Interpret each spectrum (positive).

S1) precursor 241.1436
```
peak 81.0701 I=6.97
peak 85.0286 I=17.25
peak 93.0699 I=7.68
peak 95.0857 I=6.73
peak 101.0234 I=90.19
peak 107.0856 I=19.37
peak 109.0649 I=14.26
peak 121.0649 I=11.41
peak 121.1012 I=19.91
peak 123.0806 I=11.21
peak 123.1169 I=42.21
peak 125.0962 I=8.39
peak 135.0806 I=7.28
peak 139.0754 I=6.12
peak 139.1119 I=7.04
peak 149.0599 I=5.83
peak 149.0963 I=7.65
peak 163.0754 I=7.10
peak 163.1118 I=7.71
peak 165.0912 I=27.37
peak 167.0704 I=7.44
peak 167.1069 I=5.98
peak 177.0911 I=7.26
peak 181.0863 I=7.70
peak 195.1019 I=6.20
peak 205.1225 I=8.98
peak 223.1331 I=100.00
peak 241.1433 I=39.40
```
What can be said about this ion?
Ion C13H21O4+, likely [M+H]+ of C13H20O4; structure open. (p = 0.95). tR 4.4 min.
Peak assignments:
- 241.1433: C13H21O4+ precursor
- 223.1331: C13H19O3+ (H2O lost)
- 205.1225: C13H17O2+ (2 H2O lost)
- 195.1019: C11H15O3+ (C2H6O lost)
- 181.0863: C10H13O3+ (C3H8O lost)
- 177.0911: C11H13O2+ (C2H8O2 lost)
- 167.1069: C10H15O2+ (C3H6O2 lost)
- 167.0704: C9H11O3+ (C4H10O lost)
- 165.0912: C10H13O2+ (C3H8O2 lost)
- 163.1118: C11H15O+ (C2H6O3 lost)
- 163.0754: C10H11O2+ (C3H10O2 lost)
- 149.0963: C10H13O+ (C3H8O3 lost)
- 139.1119: C9H15O+
- 139.0754: C8H11O2+
- 125.0962: C8H13O+
- 123.1169: C9H15+
- 123.0806: C8H11O+
- 121.1012: C9H13+
- 121.0649: C8H9O+
- 109.0649: C7H9O+
- 107.0856: C8H11+
- 101.0234: C4H5O3+
- 95.0857: C7H11+
- 93.0699: C7H9+
- 85.0286: C4H5O2+
- 81.0701: C6H9+

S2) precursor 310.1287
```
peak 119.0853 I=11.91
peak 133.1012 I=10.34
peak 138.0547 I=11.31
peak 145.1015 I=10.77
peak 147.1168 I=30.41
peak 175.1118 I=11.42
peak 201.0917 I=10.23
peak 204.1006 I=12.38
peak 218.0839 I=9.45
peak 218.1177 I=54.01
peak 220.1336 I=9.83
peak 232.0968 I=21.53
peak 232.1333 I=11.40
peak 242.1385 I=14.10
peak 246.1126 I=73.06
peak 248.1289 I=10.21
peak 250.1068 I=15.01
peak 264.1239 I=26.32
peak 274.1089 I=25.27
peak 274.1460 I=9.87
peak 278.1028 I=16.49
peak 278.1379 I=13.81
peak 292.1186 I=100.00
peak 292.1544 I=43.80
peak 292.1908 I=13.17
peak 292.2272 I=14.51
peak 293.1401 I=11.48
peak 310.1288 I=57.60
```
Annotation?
The ion is C15H20NO6+. (p = 1.00). tR 4.4 min.
Peak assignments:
- 310.1288: C15H20NO6+ precursor
- 292.1186: C15H18NO5+ (H2O lost)
- 278.1028: C14H16NO5+ (CH4O lost)
- 264.1239: C14H18NO4+ (CH2O2 lost)
- 250.1068: C13H16NO4+ (C2H4O2 lost)
- 248.1289: C14H18NO3+ (CH2O3 lost)
- 246.1126: C14H16NO3+ (CH2O2 + H2O lost)
- 232.1333: C14H18NO2+ (CH2O4 lost)
- 232.0968: C13H14NO3+ (C2H6O3 lost)
- 220.1336: C13H18NO2+ (C2H2O4 lost)
- 218.1177: C13H16NO2+ (C2H4O4 lost)
- 201.0917: C13H13O2+
- 175.1118: C12H15O+
- 147.1168: C11H15+
- 138.0547: C7H8NO2+
- 119.0853: C9H11+

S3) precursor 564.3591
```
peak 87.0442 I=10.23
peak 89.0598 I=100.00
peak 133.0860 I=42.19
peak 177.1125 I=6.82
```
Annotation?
[M+NH4]+ of C24H50O13: dodecaethylene glycol, OCCOCCOCCOCCOCCOCCOCCOCCOCCOCCOCCOCCO. (p = 0.97). tR 4.4 min.
Structure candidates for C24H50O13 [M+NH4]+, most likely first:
- dodecaethylene glycol, OCCOCCOCCOCCOCCOCCOCCOCCOCCOCCOCCOCCO, p=0.97
- not listed, p=0.03
Peak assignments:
- 177.1125: C8H17O4+ from *CCOCCOCCOCCO
- 89.0598: C4H9O2+ from *CCOCCO
- 87.0442: C4H7O2+

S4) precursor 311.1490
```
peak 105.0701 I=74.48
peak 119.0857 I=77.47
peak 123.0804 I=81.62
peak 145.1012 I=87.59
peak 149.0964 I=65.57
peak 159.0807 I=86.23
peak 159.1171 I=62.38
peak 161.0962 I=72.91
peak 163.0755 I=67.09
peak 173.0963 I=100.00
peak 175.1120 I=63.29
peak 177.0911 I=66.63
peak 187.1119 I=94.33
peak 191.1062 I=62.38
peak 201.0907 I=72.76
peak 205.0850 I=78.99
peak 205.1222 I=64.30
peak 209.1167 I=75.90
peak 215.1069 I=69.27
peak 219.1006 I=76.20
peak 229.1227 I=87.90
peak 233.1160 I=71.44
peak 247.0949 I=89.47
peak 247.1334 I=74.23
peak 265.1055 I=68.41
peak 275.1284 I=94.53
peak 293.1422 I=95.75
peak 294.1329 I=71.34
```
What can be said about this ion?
Ion C16H23O6+, likely [M+H]+ of C16H22O6; structure open. (p = 0.92). tR 4.5 min.
Structure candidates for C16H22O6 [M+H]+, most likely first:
- CC1CCC2C(C3CO3)C(=O)OC3OC4(C)CCC1C32OO4, p=0.19
- not listed, p=0.81
Peak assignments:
- 275.1284: C16H19O4+ (2 H2O lost)
- 247.1334: C15H19O3+ (CH2O2 + H2O lost)
- 229.1227: C15H17O2+ (CH6O4 lost)
- 215.1069: C14H15O2+ (C2H8O4 lost)
- 209.1167: C12H17O3+
- 205.1222: C13H17O2+
- 201.0907: C13H13O2+
- 191.1062: C12H15O2+
- 187.1119: C13H15O+
- 177.0911: C11H13O2+
- 175.1120: C12H15O+
- 173.0963: C12H13O+
- 163.0755: C10H11O2+
- 159.1171: C12H15+
- 159.0807: C11H11O+
- 149.0964: C10H13O+
- 123.0804: C8H11O+
- 119.0857: C9H11+
- 105.0701: C8H9+

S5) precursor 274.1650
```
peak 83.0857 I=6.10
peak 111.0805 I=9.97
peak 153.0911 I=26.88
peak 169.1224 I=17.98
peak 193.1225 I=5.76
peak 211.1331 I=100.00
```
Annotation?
The ion is C13H24NO5+. (p = 1.00). tR 4.5 min.
Peak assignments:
- 211.1331: C12H19O3+ (CH5NO2 lost)
- 193.1225: C12H17O2+ (CH7NO3 lost)
- 169.1224: C10H17O2+
- 153.0911: C9H13O2+
- 111.0805: C7H11O+
- 83.0857: C6H11+

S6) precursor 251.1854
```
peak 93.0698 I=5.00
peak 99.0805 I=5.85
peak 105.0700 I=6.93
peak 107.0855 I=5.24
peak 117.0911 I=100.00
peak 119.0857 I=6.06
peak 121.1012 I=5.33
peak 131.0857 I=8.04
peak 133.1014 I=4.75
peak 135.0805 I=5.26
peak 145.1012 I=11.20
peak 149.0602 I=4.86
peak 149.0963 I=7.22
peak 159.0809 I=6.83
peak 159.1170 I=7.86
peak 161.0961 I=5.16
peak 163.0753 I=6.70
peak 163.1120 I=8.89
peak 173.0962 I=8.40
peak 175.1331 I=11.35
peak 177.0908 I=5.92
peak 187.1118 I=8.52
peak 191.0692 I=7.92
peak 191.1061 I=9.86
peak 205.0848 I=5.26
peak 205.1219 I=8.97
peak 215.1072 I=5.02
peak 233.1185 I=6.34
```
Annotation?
Ion C12H27O5+, likely [M+H]+ of C12H26O5; structure open. Class: Organooxygen compounds. (p = 0.99). tR 4.6 min.
Peak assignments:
- 175.1331: C9H19O3+ (C3H8O2 lost)
- 163.1120: C11H15O+ (CH12O4 lost)
- 149.0963: C10H13O+
- 131.0857: C10H11+
- 121.1012: C9H13+
- 119.0857: C9H11+
- 117.0911: C6H13O2+
- 107.0855: C8H11+
- 105.0700: C8H9+
- 99.0805: C6H11O+
- 93.0698: C7H9+

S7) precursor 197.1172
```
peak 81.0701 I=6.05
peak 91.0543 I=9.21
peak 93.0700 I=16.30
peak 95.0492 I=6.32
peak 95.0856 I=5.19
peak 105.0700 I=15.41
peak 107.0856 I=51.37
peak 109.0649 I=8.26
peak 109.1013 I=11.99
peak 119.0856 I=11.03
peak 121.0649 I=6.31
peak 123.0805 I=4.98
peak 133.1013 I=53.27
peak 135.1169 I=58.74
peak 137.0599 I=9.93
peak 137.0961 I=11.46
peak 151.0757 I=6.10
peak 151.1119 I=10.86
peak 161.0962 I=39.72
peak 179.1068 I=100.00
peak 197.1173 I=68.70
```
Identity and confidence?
[M+H]+, C11H16O3, CC1(C)CC(O)CC2(C)OC(=O)C=C12, Loliolide [level 2]. tR 4.6 min.
Peak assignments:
- 197.1173: C11H17O3+ precursor
- 179.1068: C11H15O2+ (H2O lost)
- 151.1119: C10H15O+ (CH2O2 lost)
- 151.0757: C9H11O2+ (C2H6O lost)
- 137.0961: C9H13O+ (C2H4O2 lost)
- 137.0599: C8H9O2+ (C3H8O lost)
- 135.1169: C10H15+ (CH2O3 lost)
- 123.0805: C8H11O+ (C3H6O2 lost)
- 121.0649: C8H9O+ (C3H8O2 lost)
- 119.0856: C9H11+ (C2H6O3 lost)
- 109.1013: C8H13+ (C3H4O3 lost)
- 109.0649: C7H9O+ (C4H8O2 lost)
- 107.0856: C8H11+ (C3H6O3 lost)
- 105.0700: C8H9+ (C3H8O3 lost)
- 95.0856: C7H11+
- 95.0492: C6H7O+
- 93.0700: C7H9+
- 91.0543: C7H7+
- 81.0701: C6H9+

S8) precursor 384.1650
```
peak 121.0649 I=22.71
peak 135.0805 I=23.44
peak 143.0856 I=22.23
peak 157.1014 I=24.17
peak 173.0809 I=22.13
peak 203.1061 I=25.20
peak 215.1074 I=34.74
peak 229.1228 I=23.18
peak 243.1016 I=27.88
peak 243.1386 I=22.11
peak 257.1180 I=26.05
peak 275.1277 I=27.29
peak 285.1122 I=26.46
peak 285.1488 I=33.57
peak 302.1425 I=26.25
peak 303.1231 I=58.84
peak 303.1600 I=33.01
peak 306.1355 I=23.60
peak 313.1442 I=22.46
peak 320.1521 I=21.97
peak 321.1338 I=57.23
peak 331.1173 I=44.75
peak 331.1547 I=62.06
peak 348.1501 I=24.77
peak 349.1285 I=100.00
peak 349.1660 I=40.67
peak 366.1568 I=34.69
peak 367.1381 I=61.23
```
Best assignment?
The ion is C18H26NO8+. (p = 1.00). tR 4.6 min.
Peak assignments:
- 367.1381: C18H23O8+ (NH3 lost)
- 349.1285: C18H21O7+ (H2O + NH3 lost)
- 331.1173: C18H19O6+ (2 H2O + NH3 lost)
- 321.1338: C17H21O6+ (CH5NO2 lost)
- 303.1231: C17H19O5+ (CH7NO3 lost)
- 285.1122: C17H17O4+ (CH9NO4 lost)
- 275.1277: C16H19O4+
- 257.1180: C16H17O3+
- 243.1386: C16H19O2+
- 243.1016: C15H15O3+
- 229.1228: C15H17O2+
- 215.1074: C14H15O2+
- 203.1061: C13H15O2+
- 173.0809: C8H13O4+
- 157.1014: C12H13+
- 143.0856: C11H11+
- 121.0649: C8H9O+

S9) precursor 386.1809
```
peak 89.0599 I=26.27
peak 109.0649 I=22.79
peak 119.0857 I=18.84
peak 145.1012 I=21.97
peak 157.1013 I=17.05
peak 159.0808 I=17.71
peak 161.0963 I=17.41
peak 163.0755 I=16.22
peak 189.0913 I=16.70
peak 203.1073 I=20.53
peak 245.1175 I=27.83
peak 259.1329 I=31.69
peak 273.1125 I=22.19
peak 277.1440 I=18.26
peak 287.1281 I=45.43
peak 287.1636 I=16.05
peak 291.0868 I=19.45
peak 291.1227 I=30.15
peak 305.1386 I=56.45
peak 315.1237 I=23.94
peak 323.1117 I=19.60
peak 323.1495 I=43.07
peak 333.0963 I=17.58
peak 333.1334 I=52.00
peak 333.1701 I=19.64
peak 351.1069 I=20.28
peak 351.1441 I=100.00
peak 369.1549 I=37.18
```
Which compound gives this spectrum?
Ion C18H28NO8+, likely [M+NH4]+ of C18H24O8; structure open. (p = 0.96). tR 4.7 min.
Peak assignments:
- 369.1549: C18H25O8+ (NH3 lost)
- 351.1441: C18H23O7+ (H2O + NH3 lost)
- 333.1334: C18H21O6+ (2 H2O + NH3 lost)
- 323.1495: C17H23O6+ (CH5NO2 lost)
- 323.1117: C16H19O7+ (C2H9NO lost)
- 315.1237: C18H19O5+ (H9NO3 lost)
- 305.1386: C17H21O5+ (CH7NO3 lost)
- 291.1227: C16H19O5+ (C2H9NO3 lost)
- 291.0868: C15H15O6+ (C3H13NO2 lost)
- 287.1281: C17H19O4+ (CH9NO4 lost)
- 277.1440: C16H21O4+
- 273.1125: C16H17O4+
- 259.1329: C16H19O3+
- 245.1175: C15H17O3+
- 203.1073: C13H15O2+
- 189.0913: C12H13O2+
- 163.0755: C10H11O2+
- 159.0808: C11H11O+
- 157.1013: C12H13+
- 119.0857: C9H11+
- 109.0649: C7H9O+
- 89.0599: C4H9O2+

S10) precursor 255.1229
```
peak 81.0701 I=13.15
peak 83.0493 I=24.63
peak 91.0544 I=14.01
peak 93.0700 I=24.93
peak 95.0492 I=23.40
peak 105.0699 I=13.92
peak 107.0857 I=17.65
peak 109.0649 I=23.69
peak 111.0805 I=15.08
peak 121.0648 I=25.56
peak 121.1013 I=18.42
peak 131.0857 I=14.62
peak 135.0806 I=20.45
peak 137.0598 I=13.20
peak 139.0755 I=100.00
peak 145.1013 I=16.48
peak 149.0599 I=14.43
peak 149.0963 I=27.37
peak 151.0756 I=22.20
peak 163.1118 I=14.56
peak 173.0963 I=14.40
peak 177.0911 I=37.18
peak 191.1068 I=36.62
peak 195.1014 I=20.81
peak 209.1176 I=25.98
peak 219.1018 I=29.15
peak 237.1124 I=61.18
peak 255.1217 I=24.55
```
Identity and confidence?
Ion C13H19O5+, likely [M+H]+ of C13H18O5; structure open. (p = 0.89). tR 4.7 min.
Peak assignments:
- 255.1217: C13H19O5+ precursor
- 237.1124: C13H17O4+ (H2O lost)
- 219.1018: C13H15O3+ (2 H2O lost)
- 209.1176: C12H17O3+ (CH2O2 lost)
- 195.1014: C11H15O3+ (C2H4O2 lost)
- 191.1068: C12H15O2+ (CH2O2 + H2O lost)
- 177.0911: C11H13O2+ (C2H6O3 lost)
- 173.0963: C12H13O+ (CH6O4 lost)
- 163.1118: C11H15O+ (C2H4O4 lost)
- 151.0756: C9H11O2+
- 149.0963: C10H13O+
- 149.0599: C9H9O2+
- 139.0755: C8H11O2+
- 137.0598: C8H9O2+
- 131.0857: C10H11+
- 121.1013: C9H13+
- 121.0648: C8H9O+
- 111.0805: C7H11O+
- 109.0649: C7H9O+
- 107.0857: C8H11+
- 105.0699: C8H9+
- 95.0492: C6H7O+
- 93.0700: C7H9+
- 91.0544: C7H7+
- 83.0493: C5H7O+
- 81.0701: C6H9+

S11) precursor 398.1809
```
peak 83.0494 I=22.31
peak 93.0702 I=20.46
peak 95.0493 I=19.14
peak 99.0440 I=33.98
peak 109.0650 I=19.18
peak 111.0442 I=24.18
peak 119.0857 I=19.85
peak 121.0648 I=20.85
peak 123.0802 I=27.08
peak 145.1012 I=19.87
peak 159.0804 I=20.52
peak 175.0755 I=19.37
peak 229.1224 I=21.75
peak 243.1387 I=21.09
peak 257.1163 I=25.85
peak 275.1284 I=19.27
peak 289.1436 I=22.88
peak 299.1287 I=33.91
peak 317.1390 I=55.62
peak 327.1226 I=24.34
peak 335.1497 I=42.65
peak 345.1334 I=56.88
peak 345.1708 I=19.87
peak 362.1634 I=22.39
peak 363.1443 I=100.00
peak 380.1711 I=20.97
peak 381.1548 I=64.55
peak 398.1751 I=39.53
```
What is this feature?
The ion is C19H28NO8+. (p = 1.00). tR 4.7 min.
Peak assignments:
- 381.1548: C19H25O8+ (NH3 lost)
- 380.1711: C19H26NO7+ (H2O lost)
- 363.1443: C19H23O7+ (H2O + NH3 lost)
- 345.1334: C19H21O6+ (2 H2O + NH3 lost)
- 335.1497: C18H23O6+ (CH5NO2 lost)
- 327.1226: C19H19O5+ (H9NO3 lost)
- 317.1390: C18H21O5+ (CH7NO3 lost)
- 299.1287: C18H19O4+ (CH9NO4 lost)
- 289.1436: C17H21O4+
- 275.1284: C16H19O4+
- 243.1387: C16H19O2+
- 229.1224: C15H17O2+
- 175.0755: C11H11O2+
- 159.0804: C11H11O+
- 123.0802: C8H11O+
- 121.0648: C8H9O+
- 119.0857: C9H11+
- 111.0442: C6H7O2+
- 109.0650: C7H9O+
- 99.0440: C5H7O2+
- 95.0493: C6H7O+
- 93.0702: C7H9+
- 83.0494: C5H7O+

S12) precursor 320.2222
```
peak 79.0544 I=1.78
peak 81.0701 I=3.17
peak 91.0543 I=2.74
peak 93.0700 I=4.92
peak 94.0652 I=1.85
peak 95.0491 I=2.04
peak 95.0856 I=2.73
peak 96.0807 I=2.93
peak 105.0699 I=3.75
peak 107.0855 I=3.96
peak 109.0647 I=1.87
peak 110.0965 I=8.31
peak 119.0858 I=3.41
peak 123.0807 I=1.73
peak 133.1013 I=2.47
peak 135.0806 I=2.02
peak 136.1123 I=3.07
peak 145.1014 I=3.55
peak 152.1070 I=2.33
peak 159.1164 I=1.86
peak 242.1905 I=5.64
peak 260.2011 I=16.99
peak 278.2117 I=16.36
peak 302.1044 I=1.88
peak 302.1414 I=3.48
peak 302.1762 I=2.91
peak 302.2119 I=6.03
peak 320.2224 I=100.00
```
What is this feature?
The ion is C19H30NO3+. (p = 1.00). tR 4.7 min.
Peak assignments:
- 320.2224: C19H30NO3+ precursor
- 302.2119: C19H28NO2+ (H2O lost)
- 278.2117: C17H28NO2+ (C2H2O lost)
- 260.2011: C17H26NO+ (C2H4O2 lost)
- 242.1905: C17H24N+ (C2H6O3 lost)
- 159.1164: C12H15+
- 152.1070: C9H14NO+
- 136.1123: C9H14N+
- 123.0807: C8H11O+
- 119.0858: C9H11+
- 110.0965: C7H12N+
- 109.0647: C7H9O+
- 107.0855: C8H11+
- 105.0699: C8H9+
- 96.0807: C6H10N+
- 95.0856: C7H11+
- 95.0491: C6H7O+
- 94.0652: C6H8N+
- 93.0700: C7H9+
- 91.0543: C7H7+
- 81.0701: C6H9+
- 79.0544: C6H7+

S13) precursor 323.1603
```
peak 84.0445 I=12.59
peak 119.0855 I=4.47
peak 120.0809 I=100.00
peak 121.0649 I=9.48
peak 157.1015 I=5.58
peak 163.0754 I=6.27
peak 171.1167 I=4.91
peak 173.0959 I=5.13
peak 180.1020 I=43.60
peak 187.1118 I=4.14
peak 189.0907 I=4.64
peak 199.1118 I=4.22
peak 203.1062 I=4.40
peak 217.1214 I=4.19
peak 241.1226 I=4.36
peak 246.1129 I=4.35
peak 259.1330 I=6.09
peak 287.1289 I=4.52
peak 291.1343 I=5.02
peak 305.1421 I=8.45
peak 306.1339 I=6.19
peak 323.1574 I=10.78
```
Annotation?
Ion C16H23N2O5+, likely [M+H]+ of C16H22N2O5; structure open. (p = 0.95). tR 4.7 min.
Structure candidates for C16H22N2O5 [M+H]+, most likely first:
- COC(=O)C(N)CCC(=O)NC(Cc1ccccc1)C(=O)OC (in silico), p=0.19
- not listed, p=0.81
Peak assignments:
- 323.1574: C16H23N2O5+ precursor
- 306.1339: C16H20NO5+ (NH3 lost)
- 291.1343: C15H19N2O4+ (CH4O lost)
- 246.1129: C14H16NO3+ (C2H7NO2 lost)
- 203.1062: C13H15O2+
- 199.1118: C14H15O+
- 189.0907: C12H13O2+
- 187.1118: C13H15O+
- 180.1020: C10H14NO2+
- 173.0959: C12H13O+
- 171.1167: C13H15+
- 163.0754: C10H11O2+
- 157.1015: C12H13+
- 121.0649: C8H9O+
- 120.0809: C8H10N+
- 119.0855: C9H11+
- 84.0445: C4H6NO+

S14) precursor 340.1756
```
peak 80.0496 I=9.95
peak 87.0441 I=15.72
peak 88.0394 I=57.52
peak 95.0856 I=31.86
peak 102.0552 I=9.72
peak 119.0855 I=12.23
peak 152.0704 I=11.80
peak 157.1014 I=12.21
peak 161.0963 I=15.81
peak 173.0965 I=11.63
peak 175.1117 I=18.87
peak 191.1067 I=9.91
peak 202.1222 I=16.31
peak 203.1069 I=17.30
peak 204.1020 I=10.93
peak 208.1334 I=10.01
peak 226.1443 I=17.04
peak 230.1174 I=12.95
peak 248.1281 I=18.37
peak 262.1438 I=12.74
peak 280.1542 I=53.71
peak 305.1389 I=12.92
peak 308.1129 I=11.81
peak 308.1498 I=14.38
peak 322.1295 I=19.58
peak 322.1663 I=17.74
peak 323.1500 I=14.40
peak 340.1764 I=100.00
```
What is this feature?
The ion is C17H26NO6+. Class: Carboxylic acids and derivatives. (p = 1.00). tR 4.8 min.
Peak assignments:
- 340.1764: C17H26NO6+ precursor
- 323.1500: C17H23O6+ (NH3 lost)
- 308.1498: C16H22NO5+ (CH4O lost)
- 305.1389: C17H21O5+ (H2O + NH3 lost)
- 280.1542: C15H22NO4+ (C2H4O2 lost)
- 262.1438: C15H20NO3+ (C2H6O3 lost)
- 248.1281: C14H18NO3+ (C3H8O3 lost)
- 230.1174: C14H16NO2+
- 226.1443: C12H20NO3+
- 208.1334: C12H18NO2+
- 204.1020: C12H14NO2+
- 203.1069: C13H15O2+
- 202.1222: C13H16NO+
- 191.1067: C12H15O2+
- 175.1117: C12H15O+
- 173.0965: C12H13O+
- 157.1014: C12H13+
- 152.0704: C8H10NO2+
- 119.0855: C9H11+
- 102.0552: C4H8NO2+
- 95.0856: C7H11+
- 88.0394: C3H6NO2+
- 87.0441: C4H7O2+
- 80.0496: C5H6N+

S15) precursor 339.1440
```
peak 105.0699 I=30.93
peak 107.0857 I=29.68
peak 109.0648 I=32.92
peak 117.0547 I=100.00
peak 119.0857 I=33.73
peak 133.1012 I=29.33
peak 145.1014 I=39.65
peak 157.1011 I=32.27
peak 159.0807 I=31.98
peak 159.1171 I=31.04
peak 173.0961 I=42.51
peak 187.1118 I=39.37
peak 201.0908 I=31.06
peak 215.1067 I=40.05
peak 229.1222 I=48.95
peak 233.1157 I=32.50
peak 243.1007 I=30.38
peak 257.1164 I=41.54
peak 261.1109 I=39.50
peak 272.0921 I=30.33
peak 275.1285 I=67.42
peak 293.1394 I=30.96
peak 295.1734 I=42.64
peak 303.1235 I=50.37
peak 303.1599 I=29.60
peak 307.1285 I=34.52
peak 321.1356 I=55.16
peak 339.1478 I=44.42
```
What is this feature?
Ion C17H23O7+, likely [M+H]+ of C17H22O7; structure open. (p = 0.92). tR 4.8 min.
Peak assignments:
- 339.1478: C17H23O7+ precursor
- 303.1235: C17H19O5+ (2 H2O lost)
- 293.1394: C16H21O5+ (CH2O2 lost)
- 275.1285: C16H19O4+ (CH2O2 + H2O lost)
- 229.1222: C15H17O2+
- 215.1067: C14H15O2+
- 201.0908: C13H13O2+
- 187.1118: C13H15O+
- 173.0961: C12H13O+
- 159.1171: C12H15+
- 159.0807: C11H11O+
- 157.1011: C12H13+
- 119.0857: C9H11+
- 117.0547: C5H9O3+
- 109.0648: C7H9O+
- 107.0857: C8H11+
- 105.0699: C8H9+

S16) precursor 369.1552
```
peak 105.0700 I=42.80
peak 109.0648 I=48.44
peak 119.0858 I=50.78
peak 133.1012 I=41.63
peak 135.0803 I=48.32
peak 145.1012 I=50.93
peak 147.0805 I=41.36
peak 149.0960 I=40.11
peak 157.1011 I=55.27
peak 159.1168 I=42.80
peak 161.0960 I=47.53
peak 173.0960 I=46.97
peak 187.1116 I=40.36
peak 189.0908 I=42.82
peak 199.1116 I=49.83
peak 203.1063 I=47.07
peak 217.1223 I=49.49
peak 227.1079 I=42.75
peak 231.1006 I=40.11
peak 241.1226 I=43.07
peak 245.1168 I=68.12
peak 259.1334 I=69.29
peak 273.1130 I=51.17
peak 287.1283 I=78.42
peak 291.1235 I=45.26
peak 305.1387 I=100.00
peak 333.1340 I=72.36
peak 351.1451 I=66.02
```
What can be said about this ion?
Ion C18H25O8+, likely [M+H]+ of C18H24O8; structure open. (p = 0.93). tR 4.8 min.
Peak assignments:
- 351.1451: C18H23O7+ (H2O lost)
- 333.1340: C18H21O6+ (2 H2O lost)
- 305.1387: C17H21O5+ (CH2O2 + H2O lost)
- 291.1235: C16H19O5+ (C2H6O3 lost)
- 287.1283: C17H19O4+ (CH6O4 lost)
- 273.1130: C16H17O4+ (C2H8O4 lost)
- 259.1334: C16H19O3+
- 245.1168: C15H17O3+
- 241.1226: C16H17O2+
- 217.1223: C14H17O2+
- 203.1063: C13H15O2+
- 199.1116: C14H15O+
- 189.0908: C12H13O2+
- 187.1116: C13H15O+
- 173.0960: C12H13O+
- 159.1168: C12H15+
- 157.1011: C12H13+
- 149.0960: C10H13O+
- 147.0805: C10H11O+
- 119.0858: C9H11+
- 109.0648: C7H9O+
- 105.0700: C8H9+

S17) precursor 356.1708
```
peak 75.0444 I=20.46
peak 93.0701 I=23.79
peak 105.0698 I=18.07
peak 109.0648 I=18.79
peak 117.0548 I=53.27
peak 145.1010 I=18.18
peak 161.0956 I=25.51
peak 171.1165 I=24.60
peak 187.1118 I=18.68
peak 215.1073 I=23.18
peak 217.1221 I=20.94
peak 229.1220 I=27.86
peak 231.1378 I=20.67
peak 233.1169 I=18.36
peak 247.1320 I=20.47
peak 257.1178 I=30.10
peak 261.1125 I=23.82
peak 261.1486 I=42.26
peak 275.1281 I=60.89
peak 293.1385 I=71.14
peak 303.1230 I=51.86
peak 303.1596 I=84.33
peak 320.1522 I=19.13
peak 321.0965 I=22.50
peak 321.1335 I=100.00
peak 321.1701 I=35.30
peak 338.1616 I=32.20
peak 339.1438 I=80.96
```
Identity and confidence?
Ion C17H26NO7+, likely [M+NH4]+ of C17H22O7; structure open. (p = 0.93). tR 4.9 min.
Peak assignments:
- 339.1438: C17H23O7+ (NH3 lost)
- 321.1335: C17H21O6+ (H2O + NH3 lost)
- 303.1230: C17H19O5+ (2 H2O + NH3 lost)
- 293.1385: C16H21O5+ (CH5NO2 lost)
- 275.1281: C16H19O4+ (CH7NO3 lost)
- 261.1486: C16H21O3+ (CH5NO4 lost)
- 261.1125: C15H17O4+ (C2H9NO3 lost)
- 257.1178: C16H17O3+ (CH9NO4 lost)
- 233.1169: C14H17O3+
- 231.1378: C15H19O2+
- 229.1220: C15H17O2+
- 217.1221: C14H17O2+
- 215.1073: C14H15O2+
- 187.1118: C13H15O+
- 171.1165: C13H15+
- 117.0548: C5H9O3+
- 109.0648: C7H9O+
- 105.0698: C8H9+
- 93.0701: C7H9+
- 75.0444: C3H7O2+

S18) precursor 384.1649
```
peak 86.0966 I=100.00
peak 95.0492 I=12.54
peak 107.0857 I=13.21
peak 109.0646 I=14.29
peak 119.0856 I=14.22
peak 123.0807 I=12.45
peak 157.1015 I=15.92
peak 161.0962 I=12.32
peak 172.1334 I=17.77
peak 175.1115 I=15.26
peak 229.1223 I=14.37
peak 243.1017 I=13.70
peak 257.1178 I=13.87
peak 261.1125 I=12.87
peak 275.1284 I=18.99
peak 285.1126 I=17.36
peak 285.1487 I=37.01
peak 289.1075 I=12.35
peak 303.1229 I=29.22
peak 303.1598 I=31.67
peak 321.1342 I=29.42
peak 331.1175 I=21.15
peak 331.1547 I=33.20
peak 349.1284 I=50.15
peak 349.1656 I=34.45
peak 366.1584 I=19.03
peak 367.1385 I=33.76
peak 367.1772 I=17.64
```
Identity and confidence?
The ion is C18H26NO8+. (p = 1.00). tR 5.0 min.
Peak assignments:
- 367.1385: C18H23O8+ (NH3 lost)
- 349.1284: C18H21O7+ (H2O + NH3 lost)
- 331.1175: C18H19O6+ (2 H2O + NH3 lost)
- 321.1342: C17H21O6+ (CH5NO2 lost)
- 303.1229: C17H19O5+ (CH7NO3 lost)
- 289.1075: C16H17O5+ (C2H9NO3 lost)
- 285.1126: C17H17O4+ (CH9NO4 lost)
- 275.1284: C16H19O4+
- 261.1125: C15H17O4+
- 257.1178: C16H17O3+
- 243.1017: C15H15O3+
- 229.1223: C15H17O2+
- 175.1115: C12H15O+
- 172.1334: C9H18NO2+
- 157.1015: C12H13+
- 123.0807: C8H11O+
- 119.0856: C9H11+
- 109.0646: C7H9O+
- 107.0857: C8H11+
- 95.0492: C6H7O+

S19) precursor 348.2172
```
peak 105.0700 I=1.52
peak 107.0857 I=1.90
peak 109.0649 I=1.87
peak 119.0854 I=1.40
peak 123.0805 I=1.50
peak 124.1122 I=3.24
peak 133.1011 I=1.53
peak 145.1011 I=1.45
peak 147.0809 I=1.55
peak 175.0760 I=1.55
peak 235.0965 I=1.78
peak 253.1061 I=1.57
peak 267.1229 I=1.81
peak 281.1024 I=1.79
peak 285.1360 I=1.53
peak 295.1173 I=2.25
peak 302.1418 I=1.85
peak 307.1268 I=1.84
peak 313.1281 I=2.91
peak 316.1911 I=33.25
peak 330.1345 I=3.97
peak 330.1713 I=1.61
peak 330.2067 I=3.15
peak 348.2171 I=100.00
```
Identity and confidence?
The ion is C20H30NO4+. (p = 0.98). tR 5.0 min.
Peak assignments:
- 348.2171: C20H30NO4+ precursor
- 330.2067: C20H28NO3+ (H2O lost)
- 316.1911: C19H26NO3+ (CH4O lost)
- 235.0965: C13H15O4+
- 175.0760: C11H11O2+
- 147.0809: C10H11O+
- 124.1122: C8H14N+
- 123.0805: C8H11O+
- 119.0854: C9H11+
- 109.0649: C7H9O+
- 107.0857: C8H11+
- 105.0700: C8H9+

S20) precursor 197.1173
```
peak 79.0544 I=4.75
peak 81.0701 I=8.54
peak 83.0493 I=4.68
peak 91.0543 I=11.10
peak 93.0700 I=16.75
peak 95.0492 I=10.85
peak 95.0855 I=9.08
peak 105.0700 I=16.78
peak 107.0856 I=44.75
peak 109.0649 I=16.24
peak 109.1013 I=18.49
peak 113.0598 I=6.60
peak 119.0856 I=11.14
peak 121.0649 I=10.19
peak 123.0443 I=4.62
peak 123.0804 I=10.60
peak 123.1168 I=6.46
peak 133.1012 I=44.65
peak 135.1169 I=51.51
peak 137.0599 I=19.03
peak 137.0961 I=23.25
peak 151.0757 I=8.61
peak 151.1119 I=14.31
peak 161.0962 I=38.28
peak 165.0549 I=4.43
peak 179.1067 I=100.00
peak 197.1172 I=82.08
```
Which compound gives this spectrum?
[M+H]+ of Loliolide (C11H16O3); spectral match. OC1CC(C)(C)C2=CC(=O)OC2(C)C1. tR 5.0 min.
Peak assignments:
- 197.1172: C11H17O3+ precursor
- 179.1067: C11H15O2+ (H2O lost)
- 151.1119: C10H15O+ (CH2O2 lost)
- 151.0757: C9H11O2+ (C2H6O lost)
- 137.0961: C9H13O+ (C2H4O2 lost)
- 137.0599: C8H9O2+ (C3H8O lost)
- 135.1169: C10H15+ (CH2O3 lost)
- 123.1168: C9H15+ (C2H2O3 lost)
- 123.0804: C8H11O+ (C3H6O2 lost)
- 123.0443: C7H7O2+ (C4H10O lost)
- 121.0649: C8H9O+ (C3H8O2 lost)
- 119.0856: C9H11+ (C2H6O3 lost)
- 113.0598: C6H9O2+ (C5H8O lost)
- 109.1013: C8H13+ (C3H4O3 lost)
- 109.0649: C7H9O+ (C4H8O2 lost)
- 107.0856: C8H11+ (C3H6O3 lost)
- 105.0700: C8H9+ (C3H8O3 lost)
- 95.0855: C7H11+
- 95.0492: C6H7O+
- 93.0700: C7H9+
- 91.0543: C7H7+
- 83.0493: C5H7O+
- 81.0701: C6H9+
- 79.0544: C6H7+

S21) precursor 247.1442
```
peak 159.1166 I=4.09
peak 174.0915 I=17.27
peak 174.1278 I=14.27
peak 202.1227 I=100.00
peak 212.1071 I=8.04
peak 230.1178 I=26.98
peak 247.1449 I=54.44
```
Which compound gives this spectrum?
The ion is C14H19N2O2+. (p = 1.00). tR 5.0 min.
Peak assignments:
- 247.1449: C14H19N2O2+ precursor
- 230.1178: C14H16NO2+ (NH3 lost)
- 212.1071: C14H14NO+ (H2O + NH3 lost)
- 202.1227: C13H16NO+ (CH3NO lost)
- 174.1278: C12H16N+ (C2H3NO2 lost)
- 174.0915: C11H12NO+ (C3H7NO lost)
- 159.1166: C12H15+ (C2H4N2O2 lost)

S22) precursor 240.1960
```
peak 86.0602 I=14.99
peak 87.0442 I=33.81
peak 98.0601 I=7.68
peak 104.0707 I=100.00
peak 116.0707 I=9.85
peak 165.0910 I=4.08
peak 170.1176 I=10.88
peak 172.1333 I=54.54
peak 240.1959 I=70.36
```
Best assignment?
Ion C14H26NO2+, likely [M+H]+ of C14H25NO2; structure open. (p = 0.93). tR 5.0 min.
Structure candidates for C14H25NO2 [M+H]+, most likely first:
- CC(C)=CCN(CC=C(C)C)CCCC(=O)O (in silico), p=0.11
- not listed, p=0.89
Peak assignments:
- 240.1959: C14H26NO2+ precursor
- 172.1333: C9H18NO2+ (C5H8 lost)
- 170.1176: C9H16NO2+ (C5H10 lost)
- 116.0707: C5H10NO2+
- 104.0707: C4H10NO2+
- 98.0601: C5H8NO+
- 87.0442: C4H7O2+
- 86.0602: C4H8NO+

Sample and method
Source given for the study: environmental samples
Instrument: Q Exactive
Study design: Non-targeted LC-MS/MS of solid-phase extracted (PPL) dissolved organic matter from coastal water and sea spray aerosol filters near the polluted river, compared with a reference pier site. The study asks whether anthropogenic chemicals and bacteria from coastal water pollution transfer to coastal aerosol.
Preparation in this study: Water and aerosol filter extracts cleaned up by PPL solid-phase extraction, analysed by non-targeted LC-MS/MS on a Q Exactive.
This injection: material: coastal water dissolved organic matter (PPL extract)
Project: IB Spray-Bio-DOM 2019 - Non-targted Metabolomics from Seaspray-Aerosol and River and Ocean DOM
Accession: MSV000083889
